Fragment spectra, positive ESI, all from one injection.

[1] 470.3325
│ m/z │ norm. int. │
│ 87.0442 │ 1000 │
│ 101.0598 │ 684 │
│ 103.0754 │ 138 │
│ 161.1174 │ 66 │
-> Likely formula C22H44O9 ([M+NH4]+, ion C22H48NO9+). Confidence 0.93. RT 484 s.
Peak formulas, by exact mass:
87.0442: C4H7O2+
101.0598: C5H9O2+
103.0754: C5H11O2+
161.1174: C8H17O3+

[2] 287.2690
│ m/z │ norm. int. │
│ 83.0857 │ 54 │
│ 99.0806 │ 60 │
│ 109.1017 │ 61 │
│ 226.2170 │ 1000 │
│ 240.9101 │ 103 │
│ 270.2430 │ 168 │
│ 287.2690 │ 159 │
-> Likely formula C16H34N2O2 ([M+H]+, ion C16H35N2O2+). Confidence 0.95. RT 499 s.
Ranked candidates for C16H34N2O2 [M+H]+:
0.46 N-[2-(2-hydroxyethylamino)ethyl]dodecanamide, CCCCCCCCCCCC(=O)NCCNCCO
0.54 none of these
Peak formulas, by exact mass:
83.0857: C6H11+
99.0806: C6H11O+
109.1017: C8H13+
226.2170: C14H28NO+
270.2430: C16H32NO2+
287.2690: C16H35N2O2+ (precursor)

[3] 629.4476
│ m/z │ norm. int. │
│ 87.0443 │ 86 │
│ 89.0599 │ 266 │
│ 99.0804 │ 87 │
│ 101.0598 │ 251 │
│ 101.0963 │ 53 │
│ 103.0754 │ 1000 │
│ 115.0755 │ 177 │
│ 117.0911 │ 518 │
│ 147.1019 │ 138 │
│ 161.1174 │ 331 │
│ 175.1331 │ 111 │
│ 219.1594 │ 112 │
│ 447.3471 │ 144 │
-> Likely formula C31H64O12 ([M+H]+, ion C31H65O12+). Confidence 0.91. RT 502 s.
Ranked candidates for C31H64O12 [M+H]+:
0.16 COCC(O)COC(C)COC(C)COC(C)COC(C)COC(C)COC(C)COC(C)COC(C)COC(C)CO
0.04 COCCOCCOCCOC(C)COC(C)COC(C)COC(C)COC(C)COC(C)COC(C)COCCOC (in silico)
0.80 none of these
Peak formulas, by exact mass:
87.0443: C4H7O2+
89.0599: C4H9O2+
99.0804: C6H11O+
101.0598: C5H9O2+
101.0963: C6H13O+
103.0754: C5H11O2+
115.0755: C6H11O2+
117.0911: C6H13O2+
147.1019: C7H15O3+
161.1174: C8H17O3+
175.1331: C9H19O3+
219.1594: C11H23O4+

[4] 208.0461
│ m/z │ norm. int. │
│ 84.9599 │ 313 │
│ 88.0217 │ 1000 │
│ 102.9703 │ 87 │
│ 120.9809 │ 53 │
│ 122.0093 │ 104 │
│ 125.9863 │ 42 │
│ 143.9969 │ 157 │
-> Likely formula C7H13NO2S2 ([M+H]+, ion C7H14NO2S2+). Confidence 0.97. RT 449 s.
Ranked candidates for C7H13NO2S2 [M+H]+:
0.28 methyl 3-(dimethylcarbamothioylsulfanyl)propanoate, COC(=O)CCSC(=S)N(C)C
0.07 CC(CC(=O)O)SC(=S)N(C)C (in silico)
0.65 none of these
Peak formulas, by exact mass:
88.0217: C3H6NS+
122.0093: C3H8NS2+

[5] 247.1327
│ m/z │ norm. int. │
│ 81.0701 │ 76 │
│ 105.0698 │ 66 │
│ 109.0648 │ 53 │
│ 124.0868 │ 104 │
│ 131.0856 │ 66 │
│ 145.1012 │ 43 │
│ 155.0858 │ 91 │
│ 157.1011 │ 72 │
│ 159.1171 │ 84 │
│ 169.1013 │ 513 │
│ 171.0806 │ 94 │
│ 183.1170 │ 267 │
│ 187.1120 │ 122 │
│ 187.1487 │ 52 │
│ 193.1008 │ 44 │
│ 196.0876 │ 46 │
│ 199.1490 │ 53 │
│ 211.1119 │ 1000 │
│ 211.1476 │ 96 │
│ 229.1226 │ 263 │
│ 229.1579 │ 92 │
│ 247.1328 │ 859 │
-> Ion formula C15H19O3+; adduct and structure open. Confidence 1.00. RT 515 s.
Peak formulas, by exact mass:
81.0701: C6H9+
105.0698: C8H9+
109.0648: C7H9O+
131.0856: C10H11+
145.1012: C11H13+
155.0858: C12H11+
157.1011: C12H13+
159.1171: C12H15+
169.1013: C13H13+
171.0806: C12H11O+
183.1170: C14H15+
187.1120: C13H15O+
193.1008: C15H13+
211.1119: C15H15O+
229.1226: C15H17O2+
247.1328: C15H19O3+ (precursor)

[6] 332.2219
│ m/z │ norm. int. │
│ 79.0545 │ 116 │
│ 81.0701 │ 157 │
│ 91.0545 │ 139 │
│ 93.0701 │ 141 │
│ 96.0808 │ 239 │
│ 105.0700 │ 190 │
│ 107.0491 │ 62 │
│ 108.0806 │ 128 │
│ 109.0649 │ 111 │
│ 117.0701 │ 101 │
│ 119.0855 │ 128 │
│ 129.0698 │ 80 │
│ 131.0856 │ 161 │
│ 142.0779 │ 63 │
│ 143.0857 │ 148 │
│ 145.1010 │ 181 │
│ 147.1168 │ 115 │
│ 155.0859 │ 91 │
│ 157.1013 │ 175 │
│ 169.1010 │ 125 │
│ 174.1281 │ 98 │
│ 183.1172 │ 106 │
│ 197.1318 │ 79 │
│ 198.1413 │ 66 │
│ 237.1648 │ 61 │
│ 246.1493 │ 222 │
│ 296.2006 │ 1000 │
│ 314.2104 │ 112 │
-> Ion formula C20H30NO3+; adduct and structure open. Confidence 1.00. RT 460 s.
Peak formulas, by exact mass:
79.0545: C6H7+
81.0701: C6H9+
91.0545: C7H7+
93.0701: C7H9+
96.0808: C6H10N+
105.0700: C8H9+
107.0491: C7H7O+
108.0806: C7H10N+
109.0649: C7H9O+
117.0701: C9H9+
119.0855: C9H11+
129.0698: C10H9+
131.0856: C10H11+
143.0857: C11H11+
145.1010: C11H13+
147.1168: C11H15+
155.0859: C12H11+
157.1013: C12H13+
169.1010: C13H13+
174.1281: C12H16N+
183.1172: C14H15+
197.1318: C15H17+
237.1648: C18H21+
246.1493: C15H20NO2+
296.2006: C20H26NO+

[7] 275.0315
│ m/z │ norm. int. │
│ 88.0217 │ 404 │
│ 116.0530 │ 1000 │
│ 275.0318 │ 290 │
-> Likely formula C8H16N2OS3 ([M+Na]+, ion C8H16N2NaOS3+). Another ion of the same compound would help confirm this. Confidence 0.92. RT 505 s.
Peak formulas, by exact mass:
88.0217: C3H6NS+
116.0530: C5H10NS+
275.0318: C8H16N2NaOS3+ (precursor)

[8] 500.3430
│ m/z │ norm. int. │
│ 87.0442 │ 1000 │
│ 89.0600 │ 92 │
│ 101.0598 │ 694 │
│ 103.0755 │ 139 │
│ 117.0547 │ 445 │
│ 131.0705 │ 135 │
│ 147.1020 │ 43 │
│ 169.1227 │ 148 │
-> Likely formula C23H46O10 ([M+NH4]+, ion C23H50NO10+). Confidence 0.97. RT 438 s.
Ranked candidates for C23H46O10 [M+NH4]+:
0.20 CCCCOCCOCCOCCOCCOCCOCCOCCOCCC(=O)OCC
0.04 CCC(C)COCCOCCOCCOCCOCCOCCOCCOCCC(=O)OC
0.76 none of these
Peak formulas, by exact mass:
87.0442: C4H7O2+
89.0600: C4H9O2+
101.0598: C5H9O2+
103.0755: C5H11O2+
117.0547: C5H9O3+
131.0705: C6H11O3+
147.1020: C7H15O3+
169.1227: C10H17O2+

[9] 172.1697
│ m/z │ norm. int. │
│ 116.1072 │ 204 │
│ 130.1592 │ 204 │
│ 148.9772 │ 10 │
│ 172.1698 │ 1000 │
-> Likely formula C10H21NO ([M+H]+, ion C10H22NO+). Confidence 0.98. RT 500 s.
Ranked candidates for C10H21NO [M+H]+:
0.17 N,N-Dibutylacetamide, CCCCN(CCCC)C(C)=O
0.83 none of these
Peak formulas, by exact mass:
116.1072: C6H14NO+
130.1592: C8H20N+
172.1698: C10H22NO+ (precursor)

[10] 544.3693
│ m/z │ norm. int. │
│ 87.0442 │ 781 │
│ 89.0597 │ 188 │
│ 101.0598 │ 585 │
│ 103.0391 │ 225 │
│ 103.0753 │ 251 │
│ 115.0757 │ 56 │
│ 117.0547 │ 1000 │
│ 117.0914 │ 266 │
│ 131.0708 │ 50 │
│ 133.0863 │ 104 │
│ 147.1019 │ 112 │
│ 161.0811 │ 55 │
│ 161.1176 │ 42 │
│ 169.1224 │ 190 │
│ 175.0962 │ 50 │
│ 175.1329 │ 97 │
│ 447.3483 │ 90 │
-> Likely formula C25H50O11 ([M+NH4]+, ion C25H54NO11+). Confidence 0.98. RT 444 s.
Ranked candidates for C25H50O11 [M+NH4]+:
0.16 CCC(C)COCCOCCOCCOCCOCCOCCOCCOCCOCCC(=O)OC
0.09 CCCCOCCOCCOCCOCCOCCOCCOCCOCCOCCC(=O)OCC
0.03 CCCCCOCCOCCOCCOCCOCCOCCOCCOCCOCCC(=O)OC
0.72 none of these
Peak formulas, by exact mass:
87.0442: C4H7O2+
89.0597: C4H9O2+
101.0598: C5H9O2+
103.0391: C4H7O3+
103.0753: C5H11O2+
115.0757: C6H11O2+
117.0547: C5H9O3+
117.0914: C6H13O2+
131.0708: C6H11O3+
133.0863: C6H13O3+
147.1019: C7H15O3+
161.0811: C7H13O4+
161.1176: C8H17O3+
169.1224: C10H17O2+
175.0962: C8H15O4+
175.1329: C9H19O3+

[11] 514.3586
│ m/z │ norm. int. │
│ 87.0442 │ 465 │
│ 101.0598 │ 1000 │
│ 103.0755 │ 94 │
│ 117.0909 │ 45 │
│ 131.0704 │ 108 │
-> Likely formula C24H48O10 ([M+NH4]+, ion C24H52NO10+). Confidence 0.92. RT 478 s.
Peak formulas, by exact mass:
87.0442: C4H7O2+
101.0598: C5H9O2+
103.0755: C5H11O2+
117.0909: C6H13O2+
131.0704: C6H11O3+

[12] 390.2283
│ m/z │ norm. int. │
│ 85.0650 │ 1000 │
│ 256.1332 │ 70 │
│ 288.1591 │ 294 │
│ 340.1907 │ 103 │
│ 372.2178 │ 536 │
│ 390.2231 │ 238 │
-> Ion formula C22H32NO5+; adduct and structure open. Confidence 1.00. RT 451 s.
Peak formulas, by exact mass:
85.0650: C5H9O+
256.1332: C16H18NO2+
288.1591: C17H22NO3+
340.1907: C21H26NO3+
372.2178: C22H30NO4+

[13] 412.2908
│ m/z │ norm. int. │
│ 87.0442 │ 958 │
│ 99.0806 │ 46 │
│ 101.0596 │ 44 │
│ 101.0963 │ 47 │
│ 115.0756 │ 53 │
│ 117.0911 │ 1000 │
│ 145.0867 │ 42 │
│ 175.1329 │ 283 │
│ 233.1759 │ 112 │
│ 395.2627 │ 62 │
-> Likely formula C19H38O8 ([M+NH4]+, ion C19H42NO8+). Confidence 0.97. RT 464 s.
Ranked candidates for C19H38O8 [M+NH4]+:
0.14 CC(O)COC(C)COC(C)COC(C)COC(C)COC(C)COC=O (in silico)
0.06 CC(COC(C)COC(C)COC(C)COC(C)COC(C)CO)OC=O (in silico)
0.80 none of these
Peak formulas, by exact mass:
87.0442: C4H7O2+
99.0806: C6H11O+
101.0596: C5H9O2+
101.0963: C6H13O+
115.0756: C6H11O2+
117.0911: C6H13O2+
145.0867: C7H13O3+
175.1329: C9H19O3+
233.1759: C12H25O4+

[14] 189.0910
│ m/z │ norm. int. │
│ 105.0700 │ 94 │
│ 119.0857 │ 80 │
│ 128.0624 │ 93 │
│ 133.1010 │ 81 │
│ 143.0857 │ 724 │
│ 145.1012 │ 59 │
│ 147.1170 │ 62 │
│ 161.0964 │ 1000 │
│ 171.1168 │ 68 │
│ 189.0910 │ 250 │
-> Ion formula C12H13O2+; adduct and structure open. Confidence 1.00. RT 452 s.
Ranked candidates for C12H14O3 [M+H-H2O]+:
0.07 7-(5-oxocyclopenten-1-yl)hept-5-ynoic acid, O=C(O)CCCC#CCC1=CCCC1=O
0.03 9-butylidene-8,10-dioxatricyclo[4.3.1.01,6]dec-4-en-7-one, CCCC=C1OC(=O)C23C=CCCC12O3
0.90 none of these
Peak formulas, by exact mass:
105.0700: C8H9+
119.0857: C9H11+
133.1010: C10H13+
143.0857: C11H11+
145.1012: C11H13+
161.0964: C11H13O+
189.0910: C12H13O2+ (precursor)

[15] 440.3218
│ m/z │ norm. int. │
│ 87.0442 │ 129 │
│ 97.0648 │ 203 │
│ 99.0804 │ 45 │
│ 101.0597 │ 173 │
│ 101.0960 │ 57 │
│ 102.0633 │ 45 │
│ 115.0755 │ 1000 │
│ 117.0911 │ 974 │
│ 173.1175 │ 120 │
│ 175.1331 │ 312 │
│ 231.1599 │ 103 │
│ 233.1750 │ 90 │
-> Likely formula C21H42O8 ([M+NH4]+, ion C21H46NO8+). Class: Organooxygen compounds. Confidence 0.97. RT 434 s.
Ranked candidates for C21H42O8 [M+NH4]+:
0.13 CC(O)COC(C)COC(C)COC(C)COC(C)COC(C)COCC1CO1 (in silico)
0.87 none of these
Peak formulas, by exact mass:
87.0442: C4H7O2+
97.0648: C6H9O+
99.0804: C6H11O+
101.0597: C5H9O2+
101.0960: C6H13O+
115.0755: C6H11O2+
117.0911: C6H13O2+
173.1175: C9H17O3+
175.1331: C9H19O3+
231.1599: C12H23O4+
233.1750: C12H25O4+

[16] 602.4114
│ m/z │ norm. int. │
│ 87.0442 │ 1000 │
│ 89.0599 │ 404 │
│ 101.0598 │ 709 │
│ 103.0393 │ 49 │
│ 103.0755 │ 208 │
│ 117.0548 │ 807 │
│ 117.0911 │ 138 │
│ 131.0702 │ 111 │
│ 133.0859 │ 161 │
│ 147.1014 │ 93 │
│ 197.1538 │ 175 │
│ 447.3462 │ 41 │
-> Likely formula C28H56O12 ([M+NH4]+, ion C28H60NO12+). Confidence 0.96. RT 480 s.
Ranked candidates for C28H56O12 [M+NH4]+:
0.31 CCCCCCOCCOCCOCCOCCOCCOCCOCCOCCOCCOCCC(=O)OC
0.05 CCOC(=O)CCOCCOCCOCCOCCOCCOCCOCCOCCOCCOCC(C)CC
0.64 none of these
Peak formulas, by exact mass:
87.0442: C4H7O2+
89.0599: C4H9O2+
101.0598: C5H9O2+
103.0393: C4H7O3+
103.0755: C5H11O2+
117.0548: C5H9O3+
117.0911: C6H13O2+
131.0702: C6H11O3+
133.0859: C6H13O3+
147.1014: C7H15O3+
197.1538: C12H21O2+

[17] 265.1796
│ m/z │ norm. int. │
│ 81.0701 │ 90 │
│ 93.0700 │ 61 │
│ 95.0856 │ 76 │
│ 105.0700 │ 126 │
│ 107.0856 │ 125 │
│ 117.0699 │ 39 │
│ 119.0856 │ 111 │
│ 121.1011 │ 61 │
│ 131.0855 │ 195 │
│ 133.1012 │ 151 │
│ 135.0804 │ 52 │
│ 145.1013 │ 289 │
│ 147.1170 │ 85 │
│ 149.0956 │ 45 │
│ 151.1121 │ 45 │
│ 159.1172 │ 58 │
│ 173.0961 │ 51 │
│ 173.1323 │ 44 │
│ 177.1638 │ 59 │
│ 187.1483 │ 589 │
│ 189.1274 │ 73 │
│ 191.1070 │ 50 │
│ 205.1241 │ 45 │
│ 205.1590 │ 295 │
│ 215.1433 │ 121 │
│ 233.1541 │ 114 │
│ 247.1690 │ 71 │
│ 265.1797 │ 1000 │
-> Ion formula C16H25O3+; adduct and structure open. Confidence 1.00. RT 470 s.
Peak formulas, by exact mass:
81.0701: C6H9+
93.0700: C7H9+
95.0856: C7H11+
105.0700: C8H9+
107.0856: C8H11+
117.0699: C9H9+
119.0856: C9H11+
121.1011: C9H13+
131.0855: C10H11+
133.1012: C10H13+
135.0804: C9H11O+
145.1013: C11H13+
147.1170: C11H15+
149.0956: C10H13O+
151.1121: C10H15O+
159.1172: C12H15+
173.1323: C13H17+
177.1638: C13H21+
187.1483: C14H19+
189.1274: C13H17O+
191.1070: C12H15O2+
205.1590: C14H21O+
215.1433: C15H19O+
233.1541: C15H21O2+
247.1690: C16H23O2+
265.1797: C16H25O3+ (precursor)

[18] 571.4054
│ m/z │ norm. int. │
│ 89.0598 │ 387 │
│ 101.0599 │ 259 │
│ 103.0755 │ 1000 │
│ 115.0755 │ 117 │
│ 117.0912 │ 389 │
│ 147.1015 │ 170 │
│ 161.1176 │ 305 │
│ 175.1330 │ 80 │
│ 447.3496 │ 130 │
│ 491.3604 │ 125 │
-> Likely formula C28H58O11 ([M+H]+, ion C28H59O11+). Confidence 0.94. RT 466 s.
Ranked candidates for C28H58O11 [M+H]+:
0.09 COCC(O)COC(C)COC(C)COC(C)COC(C)COC(C)COC(C)COC(C)COC(C)CO
0.04 CC(CO)OCC(C)OCC(C)OCC(C)OCC(C)OCC(C)OCC(C)OCC(C)OCCOCCO (in silico)
0.87 none of these
Peak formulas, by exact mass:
89.0598: C4H9O2+
101.0599: C5H9O2+
103.0755: C5H11O2+
115.0755: C6H11O2+
117.0912: C6H13O2+
147.1015: C7H15O3+
161.1176: C8H17O3+
175.1330: C9H19O3+

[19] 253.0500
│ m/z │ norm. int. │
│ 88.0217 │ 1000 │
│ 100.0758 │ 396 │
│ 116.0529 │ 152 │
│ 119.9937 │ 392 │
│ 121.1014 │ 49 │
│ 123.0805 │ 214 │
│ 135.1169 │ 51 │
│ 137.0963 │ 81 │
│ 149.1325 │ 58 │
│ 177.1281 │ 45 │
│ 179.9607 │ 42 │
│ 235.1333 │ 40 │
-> Likely formula C8H16N2OS3 ([M+H]+, ion C8H17N2OS3+). Confidence 0.94. RT 508 s.
Ranked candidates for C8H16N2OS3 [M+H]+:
0.07 CCN(CC)C(=S)SSC(=O)N(C)C (in silico)
0.06 CCN(CC)C(=O)SSC(=S)N(C)C (in silico)
0.87 none of these
Peak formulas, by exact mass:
88.0217: C3H6NS+
100.0758: C5H10NO+
116.0529: C5H10NS+
119.9937: C3H6NS2+
123.0805: C8H11O+
179.9607: C4H6NOS3+

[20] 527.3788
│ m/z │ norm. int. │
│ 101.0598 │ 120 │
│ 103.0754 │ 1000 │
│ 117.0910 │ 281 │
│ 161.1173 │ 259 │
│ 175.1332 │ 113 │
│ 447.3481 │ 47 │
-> Likely formula C26H54O10 ([M+H]+, ion C26H55O10+). Confidence 0.97. RT 470 s.
Ranked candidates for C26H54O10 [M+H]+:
0.15 CCOCC(O)COC(C)COC(C)COC(C)COC(C)COC(C)COC(C)COC(C)CO
0.09 CC(O)COC(C)COC(C)COC(C)COC(C)COC(C)COC(C)COC(C)COCCO (in silico)
0.05 CC(CO)OCC(C)OCC(C)OCC(C)OCC(C)OCC(C)OCC(C)OCC(C)OCCO (in silico)
0.71 none of these
Peak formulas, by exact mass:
101.0598: C5H9O2+
103.0754: C5H11O2+
117.0910: C6H13O2+
161.1173: C8H17O3+
175.1332: C9H19O3+

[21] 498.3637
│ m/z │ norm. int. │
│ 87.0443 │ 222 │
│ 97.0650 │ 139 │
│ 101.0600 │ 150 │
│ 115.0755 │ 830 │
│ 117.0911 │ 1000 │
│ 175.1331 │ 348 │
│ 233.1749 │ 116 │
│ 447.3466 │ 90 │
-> Likely formula C24H48O9 ([M+NH4]+, ion C24H52NO9+). Confidence 0.91. RT 481 s.
Peak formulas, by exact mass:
87.0443: C4H7O2+
97.0650: C6H9O+
101.0600: C5H9O2+
115.0755: C6H11O2+
117.0911: C6H13O2+
175.1331: C9H19O3+
233.1749: C12H25O4+

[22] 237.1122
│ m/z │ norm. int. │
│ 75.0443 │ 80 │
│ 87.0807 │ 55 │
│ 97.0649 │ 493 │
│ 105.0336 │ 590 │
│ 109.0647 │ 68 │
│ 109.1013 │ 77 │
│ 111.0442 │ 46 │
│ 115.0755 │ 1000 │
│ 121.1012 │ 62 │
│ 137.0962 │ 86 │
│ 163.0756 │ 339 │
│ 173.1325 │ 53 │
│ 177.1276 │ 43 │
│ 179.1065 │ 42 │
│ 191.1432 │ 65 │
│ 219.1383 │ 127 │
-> Likely formula C13H16O4 ([M+H]+, ion C13H17O4+). Confidence 0.94. RT 480 s.
Peak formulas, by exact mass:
75.0443: C3H7O2+
87.0807: C5H11O+
97.0649: C6H9O+
105.0336: C7H5O+
109.0647: C7H9O+
109.1013: C8H13+
111.0442: C6H7O2+
115.0755: C6H11O2+
121.1012: C9H13+
137.0962: C9H13O+
163.0756: C10H11O2+
179.1065: C11H15O2+

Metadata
Sample origin: Pseudo-nitzschia subpacifica
MS platform: Q-Exactive
Material: culture dissolved organic matter
Extract: filtered (DOM)
Title: Pseudonitzschia Metabolomes
Tags: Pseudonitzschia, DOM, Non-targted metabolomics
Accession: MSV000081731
